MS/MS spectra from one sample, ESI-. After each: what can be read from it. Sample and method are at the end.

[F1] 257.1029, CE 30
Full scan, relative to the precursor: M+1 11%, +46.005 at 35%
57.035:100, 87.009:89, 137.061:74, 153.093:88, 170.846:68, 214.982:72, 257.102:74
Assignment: Composition C12H17O6-; not identified further. Confidence 0.91. Retention time: 1001 s.
Annotated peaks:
57.035: C3H5O-
87.009: C3H3O3-
137.061: C8H9O2-
153.093: C9H13O2-
257.102: precursor

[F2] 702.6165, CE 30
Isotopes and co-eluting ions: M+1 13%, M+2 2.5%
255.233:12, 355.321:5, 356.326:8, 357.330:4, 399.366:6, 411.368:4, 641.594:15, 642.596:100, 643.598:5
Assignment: Unknown. Retention time: 999 s.

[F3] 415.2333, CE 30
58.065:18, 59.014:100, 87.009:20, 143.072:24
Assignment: Composition C21H35O8-; not identified further. Confidence 0.98. Retention time: 995 s.
Annotated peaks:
59.014: C2H3O2-
87.009: C3H3O3-
143.072: C7H11O3-

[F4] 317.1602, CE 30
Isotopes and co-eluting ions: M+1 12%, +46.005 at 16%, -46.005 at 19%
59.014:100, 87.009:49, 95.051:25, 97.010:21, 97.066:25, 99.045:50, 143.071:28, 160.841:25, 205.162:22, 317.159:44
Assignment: Composition C15H25O7-; not identified further. Confidence 0.98. Retention time: 998 s.
Annotated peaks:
59.014: C2H3O2-
87.009: C3H3O3-
95.051: C6H7O-
97.066: C6H9O-
99.045: C5H7O2-
143.071: C7H11O3-
317.159: precursor

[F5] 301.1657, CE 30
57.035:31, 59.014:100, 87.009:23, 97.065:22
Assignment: Composition C15H25O6-; not identified further. Confidence 1.00. Retention time: 992 s.
Annotated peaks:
57.035: C3H5O-
59.014: C2H3O2-
87.009: C3H3O3-
97.065: C6H9O-

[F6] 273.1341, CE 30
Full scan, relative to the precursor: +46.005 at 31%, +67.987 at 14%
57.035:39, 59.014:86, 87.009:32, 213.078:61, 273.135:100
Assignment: Composition C13H21O6-; not identified further. Confidence 1.00. Retention time: 998 s.
Annotated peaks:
57.035: C3H5O-
59.014: C2H3O2-
87.009: C3H3O3-
273.135: precursor

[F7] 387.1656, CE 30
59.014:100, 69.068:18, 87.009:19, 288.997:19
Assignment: Composition C18H27O9-; not identified further. Confidence 0.94. Retention time: 998 s.
Annotated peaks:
59.014: C2H3O2-
87.009: C3H3O3-

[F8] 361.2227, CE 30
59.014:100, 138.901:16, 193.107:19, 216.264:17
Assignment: Composition C18H33O7-; not identified further. Confidence 0.93. Retention time: 997 s.
Annotated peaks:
59.014: C2H3O2-

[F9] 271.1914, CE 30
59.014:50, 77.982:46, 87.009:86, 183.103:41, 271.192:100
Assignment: Composition C15H27O4-; not identified further. Confidence 0.92. Retention time: 992 s.
Annotated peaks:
59.014: C2H3O2-
87.009: C3H3O3-
183.103: C10H15O3- (C5H12O lost)
271.192: precursor

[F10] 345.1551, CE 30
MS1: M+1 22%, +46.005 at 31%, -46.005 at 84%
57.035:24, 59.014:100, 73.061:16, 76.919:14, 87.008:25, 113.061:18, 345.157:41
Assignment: Composition C16H25O8-; not identified further. Confidence 0.97. Retention time: 997 s.
Annotated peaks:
57.035: C3H5O-
59.014: C2H3O2-
87.008: C3H3O3-
113.061: C6H9O2-
345.157: precursor

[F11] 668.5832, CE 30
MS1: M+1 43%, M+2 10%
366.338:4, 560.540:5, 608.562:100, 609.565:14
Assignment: Composition C40H78NO6-; not identified further. Confidence 1.00. Retention time: 999 s.
Annotated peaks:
366.338: C23H44NO2-
560.540: C37H70NO2-
608.562: C38H74NO4- (C2H4O2 lost)

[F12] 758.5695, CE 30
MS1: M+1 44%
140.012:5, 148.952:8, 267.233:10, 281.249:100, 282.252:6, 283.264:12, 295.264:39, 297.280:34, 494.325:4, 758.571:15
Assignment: phosphatidylethanolamine; PE 37:1; C42H82NO8P; [M-H]-. Retention time: 996 s.
Annotated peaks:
140.012: C2H7NO4P-
267.233: C17H31O2-
281.249: C18H33O2-
283.264: C18H35O2-
295.264: C19H35O2-
297.280: C19H37O2-
494.325: C24H49NO7P-
758.571: precursor

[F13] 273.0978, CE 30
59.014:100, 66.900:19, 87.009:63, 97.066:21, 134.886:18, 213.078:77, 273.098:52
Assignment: Composition C12H17O7-; not identified further. Confidence 0.99. Retention time: 999 s.
Annotated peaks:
59.014: C2H3O2-
87.009: C3H3O3-
97.066: C6H9O-
213.078: C10H13O5- (C2H4O2 lost)
273.098: precursor

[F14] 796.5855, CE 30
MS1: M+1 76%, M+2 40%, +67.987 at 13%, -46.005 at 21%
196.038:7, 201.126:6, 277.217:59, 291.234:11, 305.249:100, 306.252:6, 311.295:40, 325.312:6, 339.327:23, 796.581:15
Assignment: phosphatidylethanolamine; PE 40:3; C45H84NO8P; [M-H]-. Retention time: 1000 s.
Annotated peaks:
196.038: C5H11NO5P-
277.217: C18H29O2-
291.234: C19H31O2-
305.249: C20H33O2-
311.295: C20H39O2-
339.327: C22H43O2-
796.581: precursor

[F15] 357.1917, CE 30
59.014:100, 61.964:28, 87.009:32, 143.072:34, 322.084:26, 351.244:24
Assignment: Composition C18H29O7-; not identified further. Confidence 0.98. Retention time: 998 s.
Annotated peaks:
59.014: C2H3O2-
87.009: C3H3O3-
143.072: C7H11O3-

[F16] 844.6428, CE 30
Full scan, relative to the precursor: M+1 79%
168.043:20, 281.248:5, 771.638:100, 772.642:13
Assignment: No confident match or formula. Retention time: 998 s.

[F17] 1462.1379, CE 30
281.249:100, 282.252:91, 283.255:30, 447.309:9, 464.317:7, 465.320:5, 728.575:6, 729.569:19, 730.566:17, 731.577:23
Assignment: Unassigned. Retention time: 995 s.

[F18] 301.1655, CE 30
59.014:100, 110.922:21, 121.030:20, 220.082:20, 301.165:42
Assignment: Composition C15H25O6-; not identified further. Confidence 0.94. Retention time: 998 s.
Annotated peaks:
59.014: C2H3O2-
121.030: C7H5O2-
301.165: precursor

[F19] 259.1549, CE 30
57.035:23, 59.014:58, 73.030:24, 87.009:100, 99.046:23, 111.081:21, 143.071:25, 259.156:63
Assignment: Composition C13H23O5-; not identified further. Confidence 1.00. Retention time: 999 s.
Annotated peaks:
57.035: C3H5O-
59.014: C2H3O2-
73.030: C3H5O2-
87.009: C3H3O3-
99.046: C5H7O2-
111.081: C7H11O-
143.071: C7H11O3-
259.156: precursor

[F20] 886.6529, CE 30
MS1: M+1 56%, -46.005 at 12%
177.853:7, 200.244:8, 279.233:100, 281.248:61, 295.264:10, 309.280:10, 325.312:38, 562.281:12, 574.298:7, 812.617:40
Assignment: phosphatidylcholine; PC 18:2_21:0; C47H90NO8P; [M+CH3COO]-. Retention time: 992 s.
Annotated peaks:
279.233: C18H31O2-
281.248: C18H33O2-
295.264: C19H35O2-
309.280: C20H37O2-
812.617: C46H87NO8P- (C3H6O2 lost)

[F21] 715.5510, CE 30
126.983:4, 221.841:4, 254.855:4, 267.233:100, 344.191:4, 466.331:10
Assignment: Unknown. Retention time: 992 s.

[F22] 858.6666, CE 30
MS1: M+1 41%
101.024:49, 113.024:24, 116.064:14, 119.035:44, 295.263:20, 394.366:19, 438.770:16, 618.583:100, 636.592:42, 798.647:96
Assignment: Likely formula C46H89NO9 ([M+CH3COO]-, ion C48H92NO11-). Confidence 0.97. Retention time: 993 s.
Annotated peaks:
101.024: C4H5O3-
113.024: C5H5O3-
116.064: C9H8-•
119.035: C4H7O4-
618.583: C40H76NO3-
636.592: C40H78NO4-
798.647: C46H88NO9- (C2H4O2 lost)

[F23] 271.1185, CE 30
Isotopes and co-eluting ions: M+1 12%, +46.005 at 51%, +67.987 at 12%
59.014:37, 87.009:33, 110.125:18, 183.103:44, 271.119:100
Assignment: Composition C13H19O6-; not identified further. Confidence 0.91. Retention time: 998 s.
Annotated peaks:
59.014: C2H3O2-
87.009: C3H3O3-
183.103: C10H15O3- (C3H4O3 lost)
271.119: precursor

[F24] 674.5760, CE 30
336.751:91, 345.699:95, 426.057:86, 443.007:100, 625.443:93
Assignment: No confident match or formula. Retention time: 997 s.

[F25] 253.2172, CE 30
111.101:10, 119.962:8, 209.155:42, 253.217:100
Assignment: Composition C16H29O2-; not identified further. Possibly formed in the source. Confidence 1.00. Retention time: 999 s.
Annotated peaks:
209.155: C13H21O2- (C3H8 lost)
253.217: precursor

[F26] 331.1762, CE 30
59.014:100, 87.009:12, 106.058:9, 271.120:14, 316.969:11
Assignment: Composition C16H27O7-; not identified further. Confidence 0.98. Retention time: 995 s.
Annotated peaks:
59.014: C2H3O2-
87.009: C3H3O3-

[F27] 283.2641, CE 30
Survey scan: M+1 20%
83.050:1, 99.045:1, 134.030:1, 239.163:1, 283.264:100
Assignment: Composition C18H35O2-; not identified further. Confidence 0.97. Retention time: 997 s.
Annotated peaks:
83.050: C5H7O-
99.045: C5H7O2-
283.264: precursor

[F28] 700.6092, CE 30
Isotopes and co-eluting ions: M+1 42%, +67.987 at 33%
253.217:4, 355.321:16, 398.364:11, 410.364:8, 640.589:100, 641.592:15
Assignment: Lipid Cer 39:0;O4 (C39H79NO5, [M+CH3COO]-); chains and positions are not fixed. Confidence 0.96. Retention time: 998 s.
Annotated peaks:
253.217: C16H29O2-
355.321: C22H43O3-
398.364: C24H48NO3-
410.364: C25H48NO3-
640.589: C39H78NO5- (C2H4O2 lost)

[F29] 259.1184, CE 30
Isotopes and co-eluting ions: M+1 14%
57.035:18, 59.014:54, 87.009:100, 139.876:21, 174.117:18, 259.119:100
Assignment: Composition C12H19O6-; not identified further. Confidence 0.99. Retention time: 997 s.
Annotated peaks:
57.035: C3H5O-
59.014: C2H3O2-
87.009: C3H3O3-
259.119: precursor

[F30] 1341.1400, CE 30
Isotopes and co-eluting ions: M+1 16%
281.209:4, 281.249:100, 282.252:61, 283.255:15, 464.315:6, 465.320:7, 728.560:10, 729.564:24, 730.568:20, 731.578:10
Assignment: Unknown. Retention time: 995 s.

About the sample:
MS platform: Thermo Orbitrap ID-X Tribrid
Preparation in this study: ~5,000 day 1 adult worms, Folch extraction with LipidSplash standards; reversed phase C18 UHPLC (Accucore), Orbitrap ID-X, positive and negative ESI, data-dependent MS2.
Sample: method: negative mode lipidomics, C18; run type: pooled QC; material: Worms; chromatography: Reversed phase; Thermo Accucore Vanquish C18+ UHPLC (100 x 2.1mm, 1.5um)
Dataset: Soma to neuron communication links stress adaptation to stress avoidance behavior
